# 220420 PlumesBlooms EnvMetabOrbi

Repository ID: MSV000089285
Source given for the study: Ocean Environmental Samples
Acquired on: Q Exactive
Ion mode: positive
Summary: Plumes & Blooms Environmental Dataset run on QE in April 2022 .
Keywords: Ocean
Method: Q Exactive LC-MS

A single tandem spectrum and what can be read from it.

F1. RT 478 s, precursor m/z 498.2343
97.0649 36 C6H9O+; 115.0755 100 C6H11O2+; 117.0911 27 C6H13O2+; 123.0803 15 C8H11O+; 198.2215 14 C13H28N+; 216.2320 15 C13H30NO+; 325.1436 15; 343.1540 18; 371.1494 19 C21H23O6+; 389.1607 18 C21H25O7+;
403.1733 20; 431.1647 26; 449.1802 27 C23H29O9+ (loss of CH7NO); 463.1919 24
What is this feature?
Likely formula C24H32O10 ([M+NH4]+, ion C24H36NO10+). Confidence 0.96.
